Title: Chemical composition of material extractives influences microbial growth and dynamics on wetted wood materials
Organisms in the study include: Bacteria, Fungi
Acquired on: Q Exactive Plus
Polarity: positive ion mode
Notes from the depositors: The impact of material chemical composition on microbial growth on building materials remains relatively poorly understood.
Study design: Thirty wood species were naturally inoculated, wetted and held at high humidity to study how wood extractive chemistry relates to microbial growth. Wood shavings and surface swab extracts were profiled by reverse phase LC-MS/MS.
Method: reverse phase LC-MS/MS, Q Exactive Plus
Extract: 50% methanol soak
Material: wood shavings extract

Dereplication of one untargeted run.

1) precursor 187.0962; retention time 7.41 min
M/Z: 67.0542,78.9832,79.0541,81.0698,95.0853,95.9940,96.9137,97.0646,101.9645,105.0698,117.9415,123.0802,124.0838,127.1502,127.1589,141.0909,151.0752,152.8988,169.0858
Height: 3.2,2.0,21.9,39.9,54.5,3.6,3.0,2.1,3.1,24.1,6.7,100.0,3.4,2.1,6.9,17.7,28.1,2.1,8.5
assignment: -,-,C6H7+ (loss of C3H8O4),C6H9+ (loss of C3H6O4),C7H11+ (loss of C2H4O4),-,-,-,-,C8H9+ (loss of CH6O4),-,C8H11O+ (loss of CH2O2 + H2O),-,-,-,C8H13O2+ (loss of CH2O2),C9H11O2+ (loss of 2 H2O),-,C9H13O3+ (loss of H2O)
Annotation: Composition C9H15O4+; not identified further.

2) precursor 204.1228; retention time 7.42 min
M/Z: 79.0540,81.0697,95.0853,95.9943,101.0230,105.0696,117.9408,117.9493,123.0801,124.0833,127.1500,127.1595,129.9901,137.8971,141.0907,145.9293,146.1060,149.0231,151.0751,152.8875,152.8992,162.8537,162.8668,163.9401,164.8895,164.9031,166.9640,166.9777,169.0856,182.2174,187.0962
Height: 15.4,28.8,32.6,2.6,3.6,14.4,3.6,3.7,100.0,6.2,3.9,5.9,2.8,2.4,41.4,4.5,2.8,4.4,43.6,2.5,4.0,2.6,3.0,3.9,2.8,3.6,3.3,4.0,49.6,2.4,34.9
assignment: C6H7+ (loss of C3H11NO4),C6H9+ (loss of C3H9NO4),C7H11+ (loss of C2H7NO4),-,-,C8H9+ (loss of CH9NO4),-,-,C8H11O+ (loss of CH7NO3),-,-,-,-,-,C8H13O2+ (loss of CH5NO2),-,-,-,C9H11O2+ (loss of 2 H2O + NH3),-,-,-,-,-,-,-,-,-,C9H13O3+ (loss of H2O + NH3),-,C9H15O4+ (loss of NH3)
Annotation: Composition C9H18NO4+; not identified further.

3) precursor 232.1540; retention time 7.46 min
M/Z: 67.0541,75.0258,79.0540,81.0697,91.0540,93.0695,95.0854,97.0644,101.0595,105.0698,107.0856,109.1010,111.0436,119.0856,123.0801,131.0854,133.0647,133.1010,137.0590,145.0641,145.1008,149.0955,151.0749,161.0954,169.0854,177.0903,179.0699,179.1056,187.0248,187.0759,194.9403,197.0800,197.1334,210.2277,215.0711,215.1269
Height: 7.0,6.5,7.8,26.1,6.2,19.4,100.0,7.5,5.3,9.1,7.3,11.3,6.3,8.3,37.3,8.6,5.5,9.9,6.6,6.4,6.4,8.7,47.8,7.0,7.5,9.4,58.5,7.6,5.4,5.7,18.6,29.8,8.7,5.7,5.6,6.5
assignment: C5H7+ (loss of C6H15NO4),-,C6H7+ (loss of C5H15NO4),C6H9+ (loss of C5H13NO4),C7H7+ (loss of C4H15NO4),C7H9+ (loss of C4H13NO4),C7H11+ (loss of C4H11NO4),C6H9O+ (loss of C5H13NO3),C5H9O2+ (loss of C6H13NO2),C8H9+ (loss of C3H13NO4),C8H11+ (loss of C3H11NO4),C8H13+ (loss of C3H9NO4),C6H7O2+ (loss of C5H15NO2),C9H11+ (loss of C2H11NO4),C8H11O+ (loss of C3H11NO3),C10H11+ (loss of CH11NO4),C9H9O+ (loss of C2H13NO3),C10H13+ (loss of CH9NO4),C8H9O2+ (loss of C3H13NO2),-,-,C10H13O+ (loss of CH9NO3),C9H11O2+ (loss of C2H11NO2),C11H13O+ (loss of H9NO3),C9H13O3+ (loss of C2H9NO),-,-,C11H15O2+ (loss of 2 H2O + NH3),-,-,-,-,-,-,-,C11H19O4+ (loss of NH3)
Annotation: Likely formula C11H18O4 ([M+NH4]+, ion C11H22NO4+).

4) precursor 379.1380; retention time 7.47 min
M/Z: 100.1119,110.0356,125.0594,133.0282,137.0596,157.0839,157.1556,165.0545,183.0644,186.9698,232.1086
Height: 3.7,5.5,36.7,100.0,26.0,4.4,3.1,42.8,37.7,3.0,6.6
assignment: -,-,C7H9O2+,C8H5O2+,C8H9O2+,-,-,C9H9O3+,C9H11O4+ (loss of C10H12O4),-,-
Annotation: Formula only (level 4): C19H22O8, [M+H]+.

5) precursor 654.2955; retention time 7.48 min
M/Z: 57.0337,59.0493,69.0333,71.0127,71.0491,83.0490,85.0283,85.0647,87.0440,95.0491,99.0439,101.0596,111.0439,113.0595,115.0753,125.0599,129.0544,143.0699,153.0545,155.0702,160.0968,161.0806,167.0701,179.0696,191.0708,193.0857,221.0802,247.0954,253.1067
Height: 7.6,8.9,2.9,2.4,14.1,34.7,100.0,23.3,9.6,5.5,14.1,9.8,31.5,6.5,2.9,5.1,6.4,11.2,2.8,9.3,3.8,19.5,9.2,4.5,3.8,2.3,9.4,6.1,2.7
assignment: C3H5O+,C3H7O+,-,-,C4H7O+,C5H7O+,C4H5O2+,C5H9O+,C4H7O2+,C6H7O+,C5H7O2+,C5H9O2+,C6H7O2+,C6H9O2+,-,C7H9O2+,C6H9O3+,C7H11O3+,-,C8H11O3+,-,C7H13O4+,C9H11O3+,C10H11O3+,-,-,C12H13O4+,C14H15O4+,-
Annotation: Likely formula C28H44O16 ([M+NH4]+, ion C28H48NO16+).

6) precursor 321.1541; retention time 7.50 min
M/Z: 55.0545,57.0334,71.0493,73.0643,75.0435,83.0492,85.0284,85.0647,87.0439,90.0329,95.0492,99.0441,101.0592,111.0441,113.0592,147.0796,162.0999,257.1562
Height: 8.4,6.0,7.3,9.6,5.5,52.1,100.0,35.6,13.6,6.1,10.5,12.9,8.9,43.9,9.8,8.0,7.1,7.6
assignment: C4H7+,C3H5O+,C4H7O+,C4H9O+,C3H7O2+,C5H7O+,C4H5O2+,C5H9O+,C4H7O2+,-,C6H7O+,C5H7O2+,C5H9O2+,C6H7O2+,C6H9O2+,C10H11O+ (loss of C4H14O7),-,-
Annotation: Likely formula C14H24O8 ([M+H]+, ion C14H25O8+).

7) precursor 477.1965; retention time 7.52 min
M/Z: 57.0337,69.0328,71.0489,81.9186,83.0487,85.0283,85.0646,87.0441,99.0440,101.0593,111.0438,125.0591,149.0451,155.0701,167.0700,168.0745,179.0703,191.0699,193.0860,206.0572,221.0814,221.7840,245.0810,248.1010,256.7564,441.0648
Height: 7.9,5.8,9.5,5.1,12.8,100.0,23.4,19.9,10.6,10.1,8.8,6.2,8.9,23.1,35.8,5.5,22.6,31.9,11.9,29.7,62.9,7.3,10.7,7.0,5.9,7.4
assignment: C3H5O+,C4H5O+,C4H7O+,-,C5H7O+,C4H5O2+,C5H9O+,C4H7O2+,C5H7O2+,C5H9O2+,C6H7O2+,C7H9O2+,C5H9O5+,C8H11O3+,C9H11O3+,-,C10H11O3+,C11H11O3+,C11H13O3+,C11H10O4+•,C12H13O4+,-,C14H13O4+,-,-,-
Annotation: Likely formula C21H32O12 ([M+H]+, ion C21H33O12+).

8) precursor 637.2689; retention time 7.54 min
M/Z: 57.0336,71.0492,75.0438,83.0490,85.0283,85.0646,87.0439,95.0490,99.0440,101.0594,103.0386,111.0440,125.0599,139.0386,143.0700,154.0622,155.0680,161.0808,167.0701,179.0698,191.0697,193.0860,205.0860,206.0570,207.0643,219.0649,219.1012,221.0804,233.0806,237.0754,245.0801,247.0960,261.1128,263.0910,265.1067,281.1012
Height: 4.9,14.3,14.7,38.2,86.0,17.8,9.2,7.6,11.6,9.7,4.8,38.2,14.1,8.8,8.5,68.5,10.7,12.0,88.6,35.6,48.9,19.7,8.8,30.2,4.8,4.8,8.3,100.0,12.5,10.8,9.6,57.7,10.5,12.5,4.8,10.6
assignment: C3H5O+,C4H7O+,C3H7O2+,C5H7O+,C4H5O2+,C5H9O+,C4H7O2+,C6H7O+,C5H7O2+,C5H9O2+,C4H7O3+,C6H7O2+,C7H9O2+,C7H7O3+,C7H11O3+,C8H10O3+•,-,C7H13O4+,C9H11O3+,C10H11O3+,C11H11O3+,C11H13O3+,C12H13O3+,C11H10O4+•,C11H11O4+,C12H11O4+,C13H15O3+,C12H13O4+,C13H13O4+,C12H13O5+,C14H13O4+,C14H15O4+,C15H17O4+,C14H15O5+,C14H17O5+,C14H17O6+
Annotation: Tentative composition C28H45O16+.

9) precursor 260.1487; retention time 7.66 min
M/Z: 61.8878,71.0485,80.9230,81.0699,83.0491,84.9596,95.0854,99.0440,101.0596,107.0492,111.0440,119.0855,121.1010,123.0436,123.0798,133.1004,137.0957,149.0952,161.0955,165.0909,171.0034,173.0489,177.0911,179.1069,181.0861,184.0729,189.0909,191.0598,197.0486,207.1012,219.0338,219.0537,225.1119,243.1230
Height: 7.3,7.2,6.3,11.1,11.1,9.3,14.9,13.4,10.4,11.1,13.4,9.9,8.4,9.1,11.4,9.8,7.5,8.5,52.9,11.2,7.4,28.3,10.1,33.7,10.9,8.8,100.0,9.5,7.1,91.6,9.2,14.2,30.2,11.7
assignment: -,C4H7O+ (loss of C8H15NO4),-,C6H9+ (loss of C6H13NO5),C5H7O+ (loss of C7H15NO4),-,C7H11+ (loss of C5H11NO5),C5H7O2+ (loss of C7H15NO3),C5H9O2+ (loss of C7H13NO3),C7H7O+ (loss of C5H15NO4),C6H7O2+ (loss of C6H15NO3),C9H11+ (loss of C3H11NO5),C9H13+ (loss of C3H9NO5),C7H7O2+ (loss of C5H15NO3),C8H11O+ (loss of C4H11NO4),C10H13+ (loss of C2H9NO5),C9H13O+ (loss of C3H9NO4),C10H13O+ (loss of C2H9NO4),C11H13O+ (loss of CH9NO4),C10H13O2+ (loss of C2H9NO3),-,-,C11H13O2+ (loss of CH9NO3),C11H15O2+ (loss of CH7NO3),C10H13O3+ (loss of C2H9NO2),-,C12H13O2+ (loss of H9NO3),-,-,C12H15O3+ (loss of 2 H2O + NH3),-,-,C12H17O4+ (loss of H2O + NH3),C12H19O5+ (loss of NH3)
Annotation: Likely formula C12H18O5 ([M+NH4]+, ion C12H22NO5+).

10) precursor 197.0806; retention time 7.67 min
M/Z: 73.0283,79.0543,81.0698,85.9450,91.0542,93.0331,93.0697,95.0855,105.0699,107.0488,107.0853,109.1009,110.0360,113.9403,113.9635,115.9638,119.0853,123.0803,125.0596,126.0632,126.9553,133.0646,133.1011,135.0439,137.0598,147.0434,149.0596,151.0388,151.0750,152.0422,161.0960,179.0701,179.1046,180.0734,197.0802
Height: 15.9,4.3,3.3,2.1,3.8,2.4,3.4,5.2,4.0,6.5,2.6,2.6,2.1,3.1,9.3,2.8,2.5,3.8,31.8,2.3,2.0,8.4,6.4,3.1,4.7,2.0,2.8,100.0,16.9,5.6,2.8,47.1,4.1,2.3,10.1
assignment: C3H5O2+ (loss of C7H8O2),C6H7+ (loss of C4H6O4),-,-,-,-,-,C7H11+ (loss of C3H2O4),-,C7H7O+ (loss of C3H6O3),-,-,-,-,-,-,-,-,C7H9O2+ (loss of C3H4O2),-,-,C9H9O+ (loss of CH2O2 + H2O),-,-,C8H9O2+ (loss of C2H4O2),-,-,C8H7O3+ (loss of C2H6O),C9H11O2+ (loss of CH2O2),-,-,C10H11O3+ (loss of H2O),-,-,precursor
Annotation: Composition C10H13O4+; not identified further.

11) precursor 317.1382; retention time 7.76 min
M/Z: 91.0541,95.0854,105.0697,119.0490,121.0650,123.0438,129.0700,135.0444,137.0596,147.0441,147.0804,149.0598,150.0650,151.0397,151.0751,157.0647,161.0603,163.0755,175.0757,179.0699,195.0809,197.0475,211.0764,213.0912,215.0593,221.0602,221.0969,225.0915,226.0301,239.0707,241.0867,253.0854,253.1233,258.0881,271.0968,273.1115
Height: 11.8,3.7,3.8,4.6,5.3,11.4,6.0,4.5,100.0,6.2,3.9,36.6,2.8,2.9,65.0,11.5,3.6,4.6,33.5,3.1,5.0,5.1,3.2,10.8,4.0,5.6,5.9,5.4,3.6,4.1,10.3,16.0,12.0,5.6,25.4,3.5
assignment: C7H7+,-,-,C8H7O+ (loss of C10H14O4),C8H9O+ (loss of C10H12O4),C7H7O2+ (loss of C11H14O3),C10H9+ (loss of C8H12O5),C8H7O2+ (loss of C10H14O3),C8H9O2+ (loss of C10H12O3),C9H7O2+ (loss of C9H14O3),-,C9H9O2+ (loss of C9H12O3),-,-,C9H11O2+ (loss of C9H10O3),C11H9O+ (loss of C7H12O4),-,C10H11O2+ (loss of C8H10O3),C11H11O2+ (loss of C7H10O3),-,C14H11O+ (loss of C4H10O4),-,-,C14H13O2+ (loss of C4H8O3),-,C15H9O2+ (loss of C3H12O3),-,C15H13O2+ (loss of C3H8O3),-,C15H11O3+ (loss of C3H10O2),-,C16H13O3+ (loss of C2H8O2),-,-,C16H15O4+ (loss of C2H6O),-
Annotation: Likely formula C18H20O5 ([M+H]+, ion C18H21O5+).

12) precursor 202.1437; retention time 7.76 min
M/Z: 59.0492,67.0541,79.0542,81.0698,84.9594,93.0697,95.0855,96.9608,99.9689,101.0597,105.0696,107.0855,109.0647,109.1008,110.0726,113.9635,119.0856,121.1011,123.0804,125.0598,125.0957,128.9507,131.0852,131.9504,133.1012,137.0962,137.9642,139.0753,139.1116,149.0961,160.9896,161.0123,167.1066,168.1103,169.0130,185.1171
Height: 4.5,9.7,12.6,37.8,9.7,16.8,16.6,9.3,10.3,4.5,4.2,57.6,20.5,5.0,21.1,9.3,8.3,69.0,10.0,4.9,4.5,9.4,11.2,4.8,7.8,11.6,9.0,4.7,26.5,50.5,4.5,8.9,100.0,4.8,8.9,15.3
assignment: C3H7O+ (loss of C7H13NO2),C5H7+ (loss of C5H13NO3),C6H7+ (loss of C4H13NO3),C6H9+ (loss of C4H11NO3),-,C7H9+ (loss of C3H11NO3),C7H11+ (loss of C3H9NO3),-,-,C5H9O2+ (loss of C5H11NO),C8H9+ (loss of C2H11NO3),C8H11+ (loss of C2H9NO3),C7H9O+ (loss of C3H11NO2),C8H13+ (loss of C2H7NO3),-,-,C9H11+ (loss of CH9NO3),C9H13+ (loss of CH7NO3),C8H11O+ (loss of C2H9NO2),C7H9O2+ (loss of C3H11NO),C8H13O+ (loss of C2H7NO2),-,C10H11+ (loss of H9NO3),-,-,C9H13O+ (loss of CH7NO2),-,C8H11O2+ (loss of C2H9NO),C9H15O+ (loss of CH5NO2),C10H13O+ (loss of 2 H2O + NH3),-,-,C10H15O2+ (loss of H2O + NH3),-,-,C10H17O3+ (loss of NH3)
Annotation: Likely formula C10H16O3 ([M+NH4]+, ion C10H20NO3+).
Possible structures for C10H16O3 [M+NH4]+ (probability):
CC(=O)CCCCC1CCC(=O)O1 (in silico), p=17%
CC(=O)CCC1CC(=O)OC1(C)C, p=3%
6,6-dimethyl-5-(2-oxopropyl)oxan-2-one, CC(=O)CC1CCC(=O)OC1(C)C, p=3%
something else, p=77%
